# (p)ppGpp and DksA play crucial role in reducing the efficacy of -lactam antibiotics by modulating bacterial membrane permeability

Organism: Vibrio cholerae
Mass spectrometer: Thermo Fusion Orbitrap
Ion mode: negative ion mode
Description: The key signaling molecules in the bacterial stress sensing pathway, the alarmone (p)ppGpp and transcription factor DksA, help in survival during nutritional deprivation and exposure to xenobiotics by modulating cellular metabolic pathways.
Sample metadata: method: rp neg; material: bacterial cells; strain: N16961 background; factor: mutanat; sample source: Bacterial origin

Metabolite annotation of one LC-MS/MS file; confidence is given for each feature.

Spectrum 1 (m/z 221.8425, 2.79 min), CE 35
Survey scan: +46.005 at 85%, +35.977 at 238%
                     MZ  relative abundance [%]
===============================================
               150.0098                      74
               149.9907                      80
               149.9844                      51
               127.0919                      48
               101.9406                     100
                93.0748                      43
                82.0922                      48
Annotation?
No annotation.

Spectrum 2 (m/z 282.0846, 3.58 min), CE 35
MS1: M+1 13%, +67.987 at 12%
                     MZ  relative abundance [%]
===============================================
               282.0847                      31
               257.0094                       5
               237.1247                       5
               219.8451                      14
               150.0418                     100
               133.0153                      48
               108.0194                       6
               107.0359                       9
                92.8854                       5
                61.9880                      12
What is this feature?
Composition C10H12N5O5-; not identified further. Confidence 0.99.

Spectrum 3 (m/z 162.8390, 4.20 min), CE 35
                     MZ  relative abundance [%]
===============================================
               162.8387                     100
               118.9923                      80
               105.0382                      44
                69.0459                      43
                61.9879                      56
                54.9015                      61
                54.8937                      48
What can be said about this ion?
No annotation.

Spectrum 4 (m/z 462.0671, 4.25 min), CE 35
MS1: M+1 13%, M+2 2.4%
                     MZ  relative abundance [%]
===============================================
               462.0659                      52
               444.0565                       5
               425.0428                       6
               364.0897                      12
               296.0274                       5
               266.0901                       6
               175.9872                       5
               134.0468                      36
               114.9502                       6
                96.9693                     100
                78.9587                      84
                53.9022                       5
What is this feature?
N(6)-(1,2-dicarboxyethyl)-AMP, O=C(O)CC(Nc1ncnc2c1ncn2C1OC(COP(=O)(O)O)C(O)C1O)C(=O)O; C14H18N5O11P, [M-H]-. No standard was run. Class: Purine nucleotides. Confidence 0.91.
Candidates for C14H18N5O11P [M-H]-, with the chance of each: N(6)-(1,2-dicarboxyethyl)-AMP, O=C(O)CC(Nc1ncnc2c1ncn2C1OC(COP(=O)(O)O)C(O)C1O)C(=O)O 0.91 | not listed 0.09

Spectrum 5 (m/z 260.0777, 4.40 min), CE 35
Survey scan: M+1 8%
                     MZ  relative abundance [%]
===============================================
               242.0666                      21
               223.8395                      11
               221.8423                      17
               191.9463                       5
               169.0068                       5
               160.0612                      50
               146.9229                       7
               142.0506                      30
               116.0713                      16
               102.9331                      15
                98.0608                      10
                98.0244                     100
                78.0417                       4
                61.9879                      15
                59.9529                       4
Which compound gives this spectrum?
Main product ions: 160.0612 C6H10NO4-, 98.0244 C4H4NO2-. Composition C10H14NO7-; not identified further. Class: Carboxylic acids and derivatives. Confidence 1.00.

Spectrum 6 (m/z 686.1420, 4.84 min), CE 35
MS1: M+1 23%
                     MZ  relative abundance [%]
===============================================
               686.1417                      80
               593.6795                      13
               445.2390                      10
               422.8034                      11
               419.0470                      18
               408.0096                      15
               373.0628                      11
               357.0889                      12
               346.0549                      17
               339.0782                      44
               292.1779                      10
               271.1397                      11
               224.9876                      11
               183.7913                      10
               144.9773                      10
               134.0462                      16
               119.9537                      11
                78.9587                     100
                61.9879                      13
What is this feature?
Main product ions: 144.9773 C4HO6-, 78.9587 O3P-. Composition C21H34N7O13P2S-; not identified further. Class: Purine nucleotides. Confidence 1.00.

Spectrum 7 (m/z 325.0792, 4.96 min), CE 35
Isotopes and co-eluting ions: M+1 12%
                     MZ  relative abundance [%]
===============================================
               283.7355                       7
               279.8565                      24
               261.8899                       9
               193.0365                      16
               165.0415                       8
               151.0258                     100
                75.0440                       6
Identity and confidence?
Ion C12H13N4O7-, likely [M-H]- of C12H14N4O7; structure open. Confidence 0.93.
Candidates for C12H14N4O7 [M-H]-, with the chance of each: CC(=O)OCC1OC(n2cnc3c(=O)[nH]c(=O)[nH]c32)C(O)C1O 0.49 | not listed 0.51

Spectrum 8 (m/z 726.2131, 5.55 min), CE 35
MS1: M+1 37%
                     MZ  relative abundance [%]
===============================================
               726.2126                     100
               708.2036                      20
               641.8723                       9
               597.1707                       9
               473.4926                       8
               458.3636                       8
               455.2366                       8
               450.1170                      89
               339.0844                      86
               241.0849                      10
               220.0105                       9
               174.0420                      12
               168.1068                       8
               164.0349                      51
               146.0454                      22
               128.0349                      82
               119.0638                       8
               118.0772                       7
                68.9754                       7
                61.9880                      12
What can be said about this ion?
Composition C30H32N9O13-; not identified further. Class: Carboxylic acids and derivatives. Confidence 0.96.

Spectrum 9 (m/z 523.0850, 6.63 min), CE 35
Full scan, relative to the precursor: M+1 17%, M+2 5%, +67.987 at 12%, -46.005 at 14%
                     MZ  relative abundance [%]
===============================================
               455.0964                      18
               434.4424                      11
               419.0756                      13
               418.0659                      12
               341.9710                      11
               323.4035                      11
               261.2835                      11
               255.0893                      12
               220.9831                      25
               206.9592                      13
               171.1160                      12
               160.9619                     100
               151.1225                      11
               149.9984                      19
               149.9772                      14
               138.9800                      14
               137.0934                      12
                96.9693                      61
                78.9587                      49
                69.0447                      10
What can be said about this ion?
Composition C18H21N4NaO11P-; not identified further. Class: Pteridines and derivatives. Another ion of the same compound would help confirm this. Confidence 0.96.

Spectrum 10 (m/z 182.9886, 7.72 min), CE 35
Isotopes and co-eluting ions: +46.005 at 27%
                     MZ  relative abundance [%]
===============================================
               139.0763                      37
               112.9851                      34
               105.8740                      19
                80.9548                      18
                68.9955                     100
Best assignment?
Composition C3HF6O2-; not identified further. Confidence 0.92.

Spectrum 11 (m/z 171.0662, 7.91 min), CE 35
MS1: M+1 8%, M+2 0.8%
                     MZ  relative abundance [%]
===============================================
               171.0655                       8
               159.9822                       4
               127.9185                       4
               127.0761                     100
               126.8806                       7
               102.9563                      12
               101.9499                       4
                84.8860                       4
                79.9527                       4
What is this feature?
Ion C8H11O4-, likely [M-H]- of C8H12O4; structure open. Confidence 0.97.
Candidates for C8H12O4 [M-H]-, with the chance of each: 1,4-Cyclohexanedicarboxylic acid, O=C(O)C1CCC(C(=O)O)CC1 0.20 | cyclohexane-1,1-dicarboxylic acid, O=C(O)C1(C(=O)O)CCCCC1 0.07 | 1,2-Cyclohexanedicarboxylic acid, O=C(O)C1CCCCC1C(=O)O 0.06 | 1,3-Cyclohexanedicarboxylic acid, O=C(O)C1CCCC(C(=O)O)C1 0.05 | not listed 0.62

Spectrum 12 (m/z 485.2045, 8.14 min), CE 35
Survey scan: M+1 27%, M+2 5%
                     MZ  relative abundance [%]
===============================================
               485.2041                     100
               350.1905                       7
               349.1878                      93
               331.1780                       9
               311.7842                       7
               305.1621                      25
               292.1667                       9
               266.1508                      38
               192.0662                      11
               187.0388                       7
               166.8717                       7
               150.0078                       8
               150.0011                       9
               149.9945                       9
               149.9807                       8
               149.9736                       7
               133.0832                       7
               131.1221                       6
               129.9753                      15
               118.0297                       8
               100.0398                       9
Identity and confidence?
Peaks explained: 349.1878 C17H25N4O4-, 305.1621 C15H21N4O3-, 266.1508 C13H20N3O3-. Ion C24H29N4O7-, likely [M-H]- of C24H30N4O7; structure open. Class: Benzene and substituted derivatives. Confidence 0.94.
Candidates for C24H30N4O7 [M-H]-, with the chance of each: CC1OC(c2cccc(O)c2O)=NC1C(=O)NCCCNCCCNC(=O)c1cccc(O)c1O (in silico) 0.22 | CC1OC(c2ccc(O)c(O)c2)=NC1C(=O)NCCCNCCCNC(=O)c1cccc(O)c1O 0.05 | not listed 0.73

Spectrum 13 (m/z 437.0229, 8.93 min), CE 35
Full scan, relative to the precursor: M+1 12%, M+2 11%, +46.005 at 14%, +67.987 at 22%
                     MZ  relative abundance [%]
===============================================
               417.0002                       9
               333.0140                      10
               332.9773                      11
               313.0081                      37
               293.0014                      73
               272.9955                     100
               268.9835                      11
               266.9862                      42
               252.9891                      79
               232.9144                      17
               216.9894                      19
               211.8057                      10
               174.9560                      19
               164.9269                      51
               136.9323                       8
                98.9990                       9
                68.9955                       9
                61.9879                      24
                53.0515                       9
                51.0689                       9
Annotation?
Unknown.

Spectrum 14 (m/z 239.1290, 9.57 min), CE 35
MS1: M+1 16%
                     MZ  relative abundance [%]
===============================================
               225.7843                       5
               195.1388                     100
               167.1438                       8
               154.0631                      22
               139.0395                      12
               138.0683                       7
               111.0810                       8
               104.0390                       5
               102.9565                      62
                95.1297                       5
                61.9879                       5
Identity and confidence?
Composition C13H19O4-; not identified further. Confidence 0.96.
Candidates for C13H20O4 [M-H]-, with the chance of each: CC(C)CC(=O)C1=C(O)C(CC(C)C)OC1=O 0.10 | not listed 0.90

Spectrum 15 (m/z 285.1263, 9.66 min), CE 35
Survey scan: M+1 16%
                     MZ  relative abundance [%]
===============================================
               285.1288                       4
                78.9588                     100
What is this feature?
Ion C14H22O4P-, likely [M-H]- of C14H23O4P; structure open. Class: Organic phosphoric acids and derivatives. Confidence 0.91.
Candidates for C14H23O4P [M-H]-, with the chance of each: (4-octylphenyl) dihydrogen phosphate, CCCCCCCCc1ccc(OP(=O)(O)O)cc1 0.12 | (2,4-ditert-butylphenyl) dihydrogen phosphate, CC(C)(C)c1ccc(OP(=O)(O)O)c(C(C)(C)C)c1 0.06 | not listed 0.82

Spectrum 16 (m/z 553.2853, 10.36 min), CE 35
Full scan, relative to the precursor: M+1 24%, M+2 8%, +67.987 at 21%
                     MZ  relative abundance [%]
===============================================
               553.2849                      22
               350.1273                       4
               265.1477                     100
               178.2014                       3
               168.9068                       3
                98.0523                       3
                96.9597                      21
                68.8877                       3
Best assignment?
Composition C24H50NaO8S2-; not identified further. Another ion of the same compound would help confirm this. Confidence 0.96.

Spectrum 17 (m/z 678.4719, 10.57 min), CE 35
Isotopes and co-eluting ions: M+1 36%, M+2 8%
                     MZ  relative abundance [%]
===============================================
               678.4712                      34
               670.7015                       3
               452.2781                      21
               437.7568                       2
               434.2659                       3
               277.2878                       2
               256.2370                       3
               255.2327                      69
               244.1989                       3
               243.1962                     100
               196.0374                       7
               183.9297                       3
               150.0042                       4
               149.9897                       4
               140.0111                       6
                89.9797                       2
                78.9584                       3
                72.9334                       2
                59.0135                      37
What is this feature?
Peaks explained: 452.2781 C21H43NO7P-, 255.2327 C16H31O2-, 243.1962 C14H27O3-, 196.0374 C5H11NO5P-, 140.0111 C2H7NO4P-, 59.0135 C2H3O2-. Composition C35H69NO9P-; not identified further. Class: Glycerophospholipids. Confidence 0.98.

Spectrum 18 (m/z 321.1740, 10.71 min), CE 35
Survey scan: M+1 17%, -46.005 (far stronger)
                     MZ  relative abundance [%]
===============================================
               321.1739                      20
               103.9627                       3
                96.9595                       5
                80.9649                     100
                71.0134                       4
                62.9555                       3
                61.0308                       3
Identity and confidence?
Composition C15H29O5S-; not identified further. Confidence 0.92.

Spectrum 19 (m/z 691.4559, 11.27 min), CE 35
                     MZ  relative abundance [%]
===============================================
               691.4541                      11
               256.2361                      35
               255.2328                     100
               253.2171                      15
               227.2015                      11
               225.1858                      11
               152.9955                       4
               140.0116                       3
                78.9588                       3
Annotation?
Composition C36H68O10P-; not identified further. Class: Glycerophospholipids. Confidence 1.00.

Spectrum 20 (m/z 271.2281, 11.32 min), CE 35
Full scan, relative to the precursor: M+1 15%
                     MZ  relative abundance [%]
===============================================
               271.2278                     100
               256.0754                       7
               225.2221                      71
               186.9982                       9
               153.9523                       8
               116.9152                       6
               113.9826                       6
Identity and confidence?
Composition C16H31O3-; not identified further. Class: Fatty Acyls. Confidence 1.00.

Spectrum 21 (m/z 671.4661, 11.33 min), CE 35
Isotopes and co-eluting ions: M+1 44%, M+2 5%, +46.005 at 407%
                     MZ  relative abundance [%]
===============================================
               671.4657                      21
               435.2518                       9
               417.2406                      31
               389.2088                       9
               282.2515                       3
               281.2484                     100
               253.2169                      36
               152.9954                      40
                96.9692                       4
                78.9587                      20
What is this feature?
phosphatidic acid; PA 16:1_18:1; C37H69O8P; [M-H]-.
